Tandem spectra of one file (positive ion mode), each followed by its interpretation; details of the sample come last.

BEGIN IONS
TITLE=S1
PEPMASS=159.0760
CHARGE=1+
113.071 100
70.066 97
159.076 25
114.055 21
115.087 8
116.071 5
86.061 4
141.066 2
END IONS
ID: C6H11N2O3+; most likely C6H10N2O3 as [M+H]+. No structure assigned. Class: Carboxylic acids and derivatives. Estimated probability 0.86. It comes off at 489 s. CE 35.
Chance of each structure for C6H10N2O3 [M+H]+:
- NC(CCCN=C=O)C(=O)O (in silico): 0.09
- 2-oxo-1,3-diazepane-4-carboxylic acid, O=C1NCCCC(C(=O)O)N1: 0.07
- none of these: 0.84
Fragment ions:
- 159.076 = precursor
- 116.071 = C5H10NO2+ (loss of HNCO)
- 115.087 = C5H11N2O+ (loss of CO2)
- 114.055 = C5H8NO2+ (loss of CH3NO)
- 113.071 = C5H9N2O+ (loss of CH2O2)
- 86.061 = C4H8NO+ (loss of C2H3NO2)
- 70.066 = C4H8N+ (loss of C2H3NO3)

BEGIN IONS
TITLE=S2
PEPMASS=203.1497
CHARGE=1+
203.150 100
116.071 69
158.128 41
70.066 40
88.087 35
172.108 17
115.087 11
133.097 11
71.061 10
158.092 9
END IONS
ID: [M+H]+, C8H18N4O2, C(CCNC(=NC)NC)C(N)C(=O)O, Symmetric dimethylarginine [level 2] Alternative with the same formula: N,N-dimethylarginine (CN(C)C(N)=NCCCC(N)C(=O)O). Compound class: Organic acids and derivatives / Carboxylic acids and derivatives. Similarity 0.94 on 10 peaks. It comes off at 595 s. CE 35.
Fragment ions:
- 203.150 = precursor
- 172.108 = C7H14N3O2+ (loss of CH5N)
- 158.128 = C7H16N3O+ (loss of CH3NO)
- 133.097 = C5H13N2O2+ (loss of C3H6N2)
- 116.071 = C5H10NO2+ (loss of C3H9N3)
- 115.087 = C5H11N2O+ (loss of C3H8N2O)
- 88.087 = C3H10N3+ (loss of C5H9NO2)
- 71.061 = C3H7N2+ (loss of C5H12N2O2)
- 70.066 = C4H8N+ (loss of C4H11N3O2)

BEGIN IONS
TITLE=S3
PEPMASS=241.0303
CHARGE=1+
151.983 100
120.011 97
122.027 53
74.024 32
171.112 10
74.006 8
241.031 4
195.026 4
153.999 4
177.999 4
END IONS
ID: [M+H]+ of Cystine (C6H12N2O4S2); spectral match. NC(CSSCC(N)C(=O)O)C(=O)O. Compound class: Carboxylic acids and derivatives. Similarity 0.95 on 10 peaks. It comes off at 511 s. CE 35.
Fragment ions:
- 241.031 = precursor
- 195.026 = C5H11N2O2S2+ (loss of CH2O2)
- 177.999 = C5H8NO2S2+ (loss of CH5NO2)
- 153.999 = C3H8NO2S2+ (loss of C3H5NO2)
- 151.983 = C3H6NO2S2+ (loss of C3H7NO2)
- 122.027 = C3H8NO2S+ (loss of C3H5NO2S)
- 120.011 = C3H6NO2S+ (loss of C3H7NO2S)
- 74.024 = C2H4NO2+ (loss of C4H9NO2S2)
- 74.006 = C2H4NS+ (loss of C4H9NO4S)

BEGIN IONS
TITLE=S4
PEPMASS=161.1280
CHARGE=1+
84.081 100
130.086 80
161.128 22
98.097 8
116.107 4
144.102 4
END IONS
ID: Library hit: N-Methyllysine; C7H16N2O2; [M+H]+; CNCCCCC(N)C(=O)O. (Organic acids and derivatives / Carboxylic acids and derivatives). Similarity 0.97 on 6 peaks. It comes off at 693 s. CE 35.
Fragment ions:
- 161.128 = precursor
- 144.102 = C7H14NO2+ (loss of NH3)
- 130.086 = C6H12NO2+ (loss of CH5N)
- 116.107 = C6H14NO+ (loss of CH3NO)
- 98.097 = C6H12N+ (loss of CH5NO2)
- 84.081 = C5H10N+ (loss of C2H7NO2)

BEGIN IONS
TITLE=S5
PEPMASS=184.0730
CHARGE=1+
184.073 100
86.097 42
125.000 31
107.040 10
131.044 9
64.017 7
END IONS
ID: Ion formula C5H15NO4P+; adduct and structure open. Class: Organic phosphoric acids and derivatives. Estimated probability 0.92. It comes off at 521 s. CE 35.
Fragment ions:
- 184.073 = precursor
- 125.000 = C2H6O4P+ (loss of C3H9N)
- 86.097 = C5H12N+ (loss of H3PO4)
- 64.017 = C4H2N+ (loss of CH13O4P)

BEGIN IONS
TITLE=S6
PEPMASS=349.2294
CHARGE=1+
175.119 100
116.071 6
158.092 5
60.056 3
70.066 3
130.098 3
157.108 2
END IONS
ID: Ion formula C12H29N8O4+; adduct and structure open. Class: Carboxylic acids and derivatives. Estimated probability 0.99. It comes off at 758 s. CE 35.
Fragment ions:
- 175.119 = C6H15N4O2+ (loss of C6H14N4O2)
- 158.092 = C6H12N3O2+ (loss of C6H17N5O2)
- 116.071 = C5H10NO2+

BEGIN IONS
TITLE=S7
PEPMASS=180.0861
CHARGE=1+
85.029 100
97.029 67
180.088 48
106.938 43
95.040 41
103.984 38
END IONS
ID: Ion formula C6H14NO5+; adduct and structure open. Estimated probability 0.92. It comes off at 541 s. CE 35.
Fragment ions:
- 180.088 = precursor
- 97.029 = C5H5O2+ (loss of CH9NO3)
- 85.029 = C4H5O2+ (loss of C2H9NO3)

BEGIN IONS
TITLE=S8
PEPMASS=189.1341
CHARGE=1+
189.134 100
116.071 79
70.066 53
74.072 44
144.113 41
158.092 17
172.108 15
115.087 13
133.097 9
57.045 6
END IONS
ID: Neutral formula C7H16N4O2 ([M+H]+); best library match Targinine, SMILES CNC(=N)NCCCC(N)C(=O)O. Class: Organic acids and derivatives / Carboxylic acids and derivatives. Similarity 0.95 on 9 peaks. It comes off at 672 s. CE 35.
Fragment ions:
- 189.134 = precursor
- 172.108 = C7H14N3O2+ (loss of NH3)
- 158.092 = C6H12N3O2+ (loss of CH5N)
- 144.113 = C6H14N3O+ (loss of CH3NO)
- 133.097 = C5H13N2O2+ (loss of C2H4N2)
- 116.071 = C5H10NO2+ (loss of C2H7N3)
- 115.087 = C5H11N2O+ (loss of C2H6N2O)
- 70.066 = C4H8N+ (loss of C3H9N3O2)
- 57.045 = C2H5N2+ (loss of C5H12N2O2)

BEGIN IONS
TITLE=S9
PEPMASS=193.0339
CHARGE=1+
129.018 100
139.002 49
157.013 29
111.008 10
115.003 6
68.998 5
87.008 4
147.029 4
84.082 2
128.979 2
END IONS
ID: Putatively Citric acid (C6H8O7, [M+H]+): O=C(O)CC(O)(CC(=O)O)C(=O)O. Belongs to Organic acids and derivatives > Carboxylic acids and derivatives. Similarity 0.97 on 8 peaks. It comes off at 648 s. CE 35.
Fragment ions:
- 157.013 = C6H5O5+ (loss of 2 H2O)
- 147.029 = C5H7O5+ (loss of CH2O2)
- 129.018 = C5H5O4+ (loss of CH2O2 + H2O)
- 115.003 = C4H3O4+ (loss of C2H6O3)
- 111.008 = C5H3O3+ (loss of CH6O4)
- 87.008 = C3H3O3+ (loss of C3H6O4)
- 68.998 = C3HO2+ (loss of C3H8O5)

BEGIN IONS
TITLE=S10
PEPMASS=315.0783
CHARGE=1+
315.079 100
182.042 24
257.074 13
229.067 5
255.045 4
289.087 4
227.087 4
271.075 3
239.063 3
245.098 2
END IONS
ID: [M+Na]+ of C10H16N2O8. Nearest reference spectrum EDTA, O=C(O)CN(CCN(CC(=O)O)CC(=O)O)CC(=O)O; the fit is partial, so an isomer is as likely. Compound class: Carboxylic acids and derivatives. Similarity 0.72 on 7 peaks. It comes off at 604 s. CE 35.
Fragment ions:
- 315.079 = precursor
- 257.074 = C8H14N2NaO6+ (loss of C2H2O2)
- 239.063 = C8H12N2NaO5+ (loss of C2H4O3)
- 182.042 = C6H9NNaO4+ (loss of C4H7NO4)

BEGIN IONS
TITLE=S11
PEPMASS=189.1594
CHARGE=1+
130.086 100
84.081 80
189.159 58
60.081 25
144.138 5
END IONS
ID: Ion formula C9H21N2O2+; adduct and structure open. Class: Carboxylic acids and derivatives. Estimated probability 1.00. It comes off at 635 s. CE 35.
Fragment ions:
- 189.159 = precursor
- 144.138 = C8H18NO+ (loss of CH3NO)
- 130.086 = C6H12NO2+ (loss of C3H9N)
- 84.081 = C5H10N+ (loss of C4H11NO2)
- 60.081 = C3H10N+ (loss of C6H11NO2)

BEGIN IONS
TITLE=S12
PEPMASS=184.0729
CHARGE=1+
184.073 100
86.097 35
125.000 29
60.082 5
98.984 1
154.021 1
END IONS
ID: Phosphocholine, C[N+](C)(C)CCOP(=O)([O-])O; C5H15NO4P, [M]+. No standard was run. Estimated probability 0.97. It comes off at 498 s. CE 35.
Chance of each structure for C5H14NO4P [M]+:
- Phosphocholine, C[N+](C)(C)CCOP(=O)([O-])O: 0.97
- none of these: 0.03
Fragment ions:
- 184.073 = precursor
- 125.000 = C2H6O4P+ (loss of C3H9N)
- 86.097 = C5H12N+ (loss of H3PO4)
- 60.082 = C3H10N+ protonated trimethylamine

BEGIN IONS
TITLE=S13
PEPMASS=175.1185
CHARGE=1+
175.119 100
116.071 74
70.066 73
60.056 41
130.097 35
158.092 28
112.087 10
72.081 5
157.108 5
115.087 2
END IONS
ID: Putatively Arginine (C6H14N4O2, [M+H]+): C(N)(CCCNC(=N)N)C(=O)O. Belongs to Organic acids and derivatives / Carboxylic acids and derivatives. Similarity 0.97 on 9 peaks. It comes off at 774 s. CE 35.
Fragment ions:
- 175.119 = precursor
- 158.092 = C6H12N3O2+ (loss of NH3)
- 157.108 = C6H13N4O+ (loss of H2O)
- 130.097 = C5H12N3O+ (loss of CH3NO)
- 116.071 = C5H10NO2+ (loss of CH5N3)
- 115.087 = C5H11N2O+ (loss of CH4N2O)
- 112.087 = C5H10N3+ (loss of CH5NO2)
- 72.081 = C4H10N+ (loss of C2H5N3O2)
- 70.066 = C4H8N+ (loss of C2H7N3O2)

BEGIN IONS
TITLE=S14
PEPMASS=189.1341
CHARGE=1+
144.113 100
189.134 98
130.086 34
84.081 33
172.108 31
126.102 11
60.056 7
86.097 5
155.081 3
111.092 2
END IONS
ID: C7H16N4O2, seen as [M+H]+. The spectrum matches Homoarginine, N=C(N)NCCCCC(N)C(=O)O (MSI level 2). (Carboxylic acids and derivatives). It comes off at 791 s. CE 35.
Fragment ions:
- 189.134 = precursor
- 172.108 = C7H14N3O2+ (loss of NH3)
- 144.113 = C6H14N3O+ (loss of CH3NO)
- 130.086 = C6H12NO2+ (loss of CH5N3)
- 126.102 = C6H12N3+ (loss of CH5NO2)
- 111.092 = C6H11N2+ (loss of CH6N2O2)
- 86.097 = C5H12N+ (loss of C2H5N3O2)
- 84.081 = C5H10N+ (loss of C2H7N3O2)

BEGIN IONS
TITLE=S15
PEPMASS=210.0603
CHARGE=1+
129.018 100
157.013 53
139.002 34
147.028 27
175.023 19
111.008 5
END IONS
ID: C6H8O7, seen as [M+NH4]+. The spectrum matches Citric acid, O=C(O)CC(O)(CC(=O)O)C(=O)O (MSI level 2). Class: Carboxylic acids and derivatives. It comes off at 645 s. CE 35.
Fragment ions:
- 175.023 = C6H7O6+ (loss of H2O + NH3)
- 157.013 = C6H5O5+ (loss of 2 H2O + NH3)
- 147.028 = C5H7O5+ (loss of CH5NO2)
- 129.018 = C5H5O4+ (loss of CH7NO3)
- 111.008 = C5H3O3+ (loss of CH9NO4)

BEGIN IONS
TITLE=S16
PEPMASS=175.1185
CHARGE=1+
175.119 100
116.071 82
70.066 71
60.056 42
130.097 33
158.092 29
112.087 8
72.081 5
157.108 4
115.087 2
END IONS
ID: Arginine, C6H14N4O2, [M+H]+, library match (level 2). SMILES N=C(N)NCCCC(N)C(=O)O. (Organic acids and derivatives / Carboxylic acids and derivatives). It comes off at 751 s. CE 35.
Fragment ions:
- 175.119 = precursor
- 158.092 = C6H12N3O2+ (loss of NH3)
- 157.108 = C6H13N4O+ (loss of H2O)
- 130.097 = C5H12N3O+ (loss of CH3NO)
- 116.071 = C5H10NO2+ (loss of CH5N3)
- 115.087 = C5H11N2O+ (loss of CH4N2O)
- 112.087 = C5H10N3+ (loss of CH5NO2)
- 72.081 = C4H10N+ (loss of C2H5N3O2)
- 70.066 = C4H8N+ (loss of C2H7N3O2)

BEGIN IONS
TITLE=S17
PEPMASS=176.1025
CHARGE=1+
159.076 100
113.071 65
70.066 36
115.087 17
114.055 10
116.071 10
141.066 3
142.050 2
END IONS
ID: Level 2: Citrulline | C6H13N3O3 | [M+H]+ | NC(=O)NCCCC(N)C(=O)O. Compound class: Organic acids and derivatives > Carboxylic acids and derivatives. It comes off at 495 s. CE 35.
Fragment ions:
- 159.076 = C6H11N2O3+ (loss of NH3)
- 141.066 = C6H9N2O2+ (loss of H2O + NH3)
- 116.071 = C5H10NO2+ (loss of CH4N2O)
- 115.087 = C5H11N2O+ (loss of CH3NO2)
- 114.055 = C5H8NO2+ (loss of CH6N2O)
- 113.071 = C5H9N2O+ (loss of CH5NO2)
- 70.066 = C4H8N+ (loss of C2H6N2O3)

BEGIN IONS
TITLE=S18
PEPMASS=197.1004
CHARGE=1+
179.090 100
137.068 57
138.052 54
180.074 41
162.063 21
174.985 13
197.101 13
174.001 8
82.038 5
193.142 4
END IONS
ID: Arginine, C6H14N4O2, [M+Na]+, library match (level 2). SMILES N=C(N)NCCCC(N)C(=O)O. (Organic acids and derivatives / Carboxylic acids and derivatives). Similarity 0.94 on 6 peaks. It comes off at 751 s. CE 35.
Fragment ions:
- 197.101 = precursor
- 180.074 = C6H11N3NaO2+ (loss of NH3)
- 179.090 = C6H12N4NaO+ (loss of H2O)
- 138.052 = C5H9NNaO2+ (loss of CH5N3)
- 137.068 = C5H10N2NaO+ (loss of CH4N2O)

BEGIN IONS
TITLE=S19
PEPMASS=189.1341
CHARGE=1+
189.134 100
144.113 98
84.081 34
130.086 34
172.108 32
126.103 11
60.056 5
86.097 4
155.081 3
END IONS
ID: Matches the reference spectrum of Homoarginine. Formula C7H16N4O2, ion [M+H]+, structure N=C(N)NCCCCC(N)C(=O)O. (Carboxylic acids and derivatives). It comes off at 768 s. CE 35.
Fragment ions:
- 189.134 = precursor
- 172.108 = C7H14N3O2+ (loss of NH3)
- 144.113 = C6H14N3O+ (loss of CH3NO)
- 130.086 = C6H12NO2+ (loss of CH5N3)
- 126.103 = C6H12N3+ (loss of CH5NO2)
- 86.097 = C5H12N+ (loss of C2H5N3O2)
- 84.081 = C5H10N+ (loss of C2H7N3O2)

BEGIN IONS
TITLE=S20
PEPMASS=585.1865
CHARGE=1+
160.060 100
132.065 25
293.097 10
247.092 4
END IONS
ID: Ion formula C20H33N4O16+; adduct and structure open. Class: Carboxylic acids and derivatives. Estimated probability 0.99. It comes off at 589 s. CE 35.
Chance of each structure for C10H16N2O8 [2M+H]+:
- EDTA, O=C(O)CN(CCN(CC(=O)O)CC(=O)O)CC(=O)O: 0.30
- none of these: 0.70
Fragment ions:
- 293.097 = C10H17N2O8+
- 247.092 = C9H15N2O6+
- 160.060 = C6H10NO4+
- 132.065 = C5H10NO3+

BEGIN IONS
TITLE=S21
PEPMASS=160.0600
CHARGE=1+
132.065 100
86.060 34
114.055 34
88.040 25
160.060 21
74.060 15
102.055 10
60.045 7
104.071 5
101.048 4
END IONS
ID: Ion formula C6H10NO4+; adduct and structure open. Class: Carboxylic acids and derivatives. Estimated probability 1.00. It comes off at 544 s. CE 35.
Chance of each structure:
- N-(2-hydroxyethyl)iminodiacetic acid, O=C(O)CN(CCO)CC(=O)O as [M+H-H2O]+: 0.30
- 2-(2-oxomorpholin-4-yl)acetic acid, O=C(O)CN1CCOC(=O)C1 as [M+H]+: 0.16
- 4-(2-hydroxyethyl)morpholine-2,5-dione, O=C1CN(CCO)C(=O)CO1 as [M+H]+: 0.04
- O=C1CN(CCO)CC(=O)O1 as [M+H]+ (in silico): 0.03
- none of these: 0.47
Fragment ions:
- 160.060 = precursor
- 132.065 = C5H10NO3+ (loss of CO)
- 114.055 = C5H8NO2+ (loss of CH2O2)
- 104.071 = C4H10NO2+ (loss of C2O2)
- 102.055 = C4H8NO2+ (loss of C2H2O2)
- 88.040 = C3H6NO2+ (loss of C3H4O2)
- 86.060 = C4H8NO+ (loss of C2H2O3)
- 74.060 = C3H8NO+ (loss of C3H2O3)
- 60.045 = C2H6NO+ (loss of C4H4O3)

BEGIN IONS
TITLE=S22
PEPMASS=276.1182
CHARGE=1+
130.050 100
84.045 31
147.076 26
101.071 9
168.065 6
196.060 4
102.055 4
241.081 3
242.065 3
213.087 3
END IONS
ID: Ion formula C10H18N3O6+; adduct and structure open. Class: Carboxylic acids and derivatives. Estimated probability 1.00. It comes off at 508 s. CE 35.
Fragment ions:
- 196.060 = C9H10NO4+ (loss of CH8N2O2)
- 168.065 = C8H10NO3+ (loss of C2H8N2O3)
- 147.076 = C5H11N2O3+ (loss of C5H7NO3)
- 130.050 = C5H8NO3+ (loss of C5H10N2O3)
- 101.071 = C4H9N2O+ (loss of C6H9NO5)
- 84.045 = C4H6NO+ (loss of C6H12N2O5)

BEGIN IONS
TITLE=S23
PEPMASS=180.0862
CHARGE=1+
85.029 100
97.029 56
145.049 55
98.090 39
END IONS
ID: Ion formula C6H14NO5+; adduct and structure open. Estimated probability 0.96. It comes off at 686 s. CE 35.
Fragment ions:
- 145.049 = C6H9O4+ (loss of H2O + NH3)
- 97.029 = C5H5O2+ (loss of CH9NO3)
- 85.029 = C4H5O2+ (loss of C2H9NO3)

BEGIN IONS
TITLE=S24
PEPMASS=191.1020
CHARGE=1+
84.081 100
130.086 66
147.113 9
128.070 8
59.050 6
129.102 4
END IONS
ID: Ion formula C7H15N2O4+; adduct and structure open. Class: Carboxylic acids and derivatives. Estimated probability 1.00. It comes off at 728 s. CE 35.
Chance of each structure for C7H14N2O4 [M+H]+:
- 6-amino-2-(carboxyamino)hexanoic acid, NCCCCC(NC(=O)O)C(=O)O: 0.24
- Lysine Nz-Carboxylic Acid, NC(CCCCNC(=O)O)C(=O)O: 0.13
- none of these: 0.63
Fragment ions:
- 147.113 = C6H15N2O2+ (loss of CO2)
- 130.086 = C6H12NO2+ (loss of CH3NO2)
- 129.102 = C6H13N2O+ (loss of CH2O3)
- 128.070 = C6H10NO2+ (loss of CH5NO2)
- 84.081 = C5H10N+ (loss of C2H5NO4)
- 59.050 = C3H7O+ (loss of C4H8N2O3)

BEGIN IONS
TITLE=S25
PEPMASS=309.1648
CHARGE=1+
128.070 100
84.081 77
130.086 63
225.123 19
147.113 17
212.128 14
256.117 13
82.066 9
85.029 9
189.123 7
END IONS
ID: Level 3: C12H24N2O7 | [M+H]+ | fructosyl-lysine or isomer | C(CCC(N)C(=O)O)CNCC(=O)C(O)C(O)C(O)CO. Compound class: Organic acids and derivatives / Carboxylic acids and derivatives. It comes off at 531 s. CE 35.
Fragment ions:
- 225.123 = C11H17N2O3+ (loss of CH8O4)
- 212.128 = C11H18NO3+ (loss of CH7NO4)
- 147.113 = C6H15N2O2+ (loss of C6H10O5)
- 130.086 = C6H12NO2+ (loss of C6H13NO5)
- 128.070 = C6H10NO2+ (loss of C6H15NO5)
- 85.029 = C4H5O2+
- 84.081 = C5H10N+
- 82.066 = C5H8N+

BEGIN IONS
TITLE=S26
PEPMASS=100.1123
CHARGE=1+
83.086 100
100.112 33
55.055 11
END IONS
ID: Ion formula C6H14N+; adduct and structure open. Estimated probability 1.00. It comes off at 618 s. CE 35.
Fragment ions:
- 100.112 = precursor
- 83.086 = C6H11+ (loss of NH3)
- 55.055 = C4H7+ (loss of C2H7N)

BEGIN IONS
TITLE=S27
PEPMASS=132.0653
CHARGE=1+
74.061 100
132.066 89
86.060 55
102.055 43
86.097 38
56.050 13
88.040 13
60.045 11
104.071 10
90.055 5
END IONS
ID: Ion formula C5H10NO3+; adduct and structure open. Estimated probability 0.99. It comes off at 588 s. CE 35.
Fragment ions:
- 132.066 = precursor
- 104.071 = C4H10NO2+ (loss of CO)
- 102.055 = C4H8NO2+ (loss of CH2O)
- 90.055 = C3H8NO2+ (loss of C2H2O)
- 88.040 = C3H6NO2+ (loss of C2H4O)
- 86.060 = C4H8NO+ (loss of CH2O2)
- 74.061 = C3H8NO+ (loss of C2H2O2)
- 60.045 = C2H6NO+ (loss of C3H4O2)
- 56.050 = C3H6N+ (loss of C2H4O3)

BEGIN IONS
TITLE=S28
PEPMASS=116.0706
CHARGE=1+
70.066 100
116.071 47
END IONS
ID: Proline, O=C(O)C1CCCN1; C5H9NO2, [M+H]+. No standard was run. Class: Carboxylic acids and derivatives. Estimated probability 0.92. It comes off at 655 s. CE 35.
Chance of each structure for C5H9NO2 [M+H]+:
- Proline, O=C(O)C1CCCN1: 0.92
- none of these: 0.08
Fragment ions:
- 116.071 = precursor
- 70.066 = C4H8N+ pyrrolinium (proline/pyrrolidine immonium)

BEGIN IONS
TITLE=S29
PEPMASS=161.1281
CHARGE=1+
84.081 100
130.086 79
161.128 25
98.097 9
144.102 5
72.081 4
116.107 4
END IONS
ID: N-Methyllysine, C7H16N2O2, [M+H]+, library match (level 2). SMILES CNCCCCC(N)C(=O)O. Class: Carboxylic acids and derivatives. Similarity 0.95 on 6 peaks. It comes off at 669 s. CE 35.
Fragment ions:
- 161.128 = precursor
- 144.102 = C7H14NO2+ (loss of NH3)
- 130.086 = C6H12NO2+ (loss of CH5N)
- 116.107 = C6H14NO+ (loss of CH3NO)
- 98.097 = C6H12N+ (loss of CH5NO2)
- 84.081 = C5H10N+ (loss of C2H7NO2)

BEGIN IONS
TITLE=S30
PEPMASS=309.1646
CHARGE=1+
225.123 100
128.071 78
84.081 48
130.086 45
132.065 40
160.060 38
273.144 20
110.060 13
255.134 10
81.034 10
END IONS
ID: Tentative: fructosyl-lysine (C12H24N2O7, [M+H]+), NC(CCCCNCC(=O)C(O)C(O)C(O)CO)C(=O)O, or a close isomer. Compound class: Carboxylic acids and derivatives. It comes off at 615 s. CE 35.
Fragment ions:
- 273.144 = C12H21N2O5+ (loss of 2 H2O)
- 255.134 = C12H19N2O4+ (loss of 3 H2O)
- 225.123 = C11H17N2O3+ (loss of CH8O4)
- 130.086 = C6H12NO2+ (loss of C6H13NO5)
- 128.071 = C6H10NO2+ (loss of C6H15NO5)
- 110.060 = C6H8NO+ (loss of C6H17NO6)
- 84.081 = C5H10N+
- 81.034 = C5H5O+

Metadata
Source: Mus musculus
Acquired on: Thermo Q Exactive Orbitrap
Study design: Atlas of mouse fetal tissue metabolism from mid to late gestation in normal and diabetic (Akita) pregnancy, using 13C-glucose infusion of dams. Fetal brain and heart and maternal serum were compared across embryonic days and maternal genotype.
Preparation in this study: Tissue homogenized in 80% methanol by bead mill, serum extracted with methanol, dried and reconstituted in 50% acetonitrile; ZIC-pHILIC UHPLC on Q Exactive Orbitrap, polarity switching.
Treatment: 13C-glucose infusion of dam for 3 hours
Material: maternal serum
Health: diabetic pregnancy (hyperglycemic)
Time: embryonic day 15
Genotype: Akita diabetic dam
Data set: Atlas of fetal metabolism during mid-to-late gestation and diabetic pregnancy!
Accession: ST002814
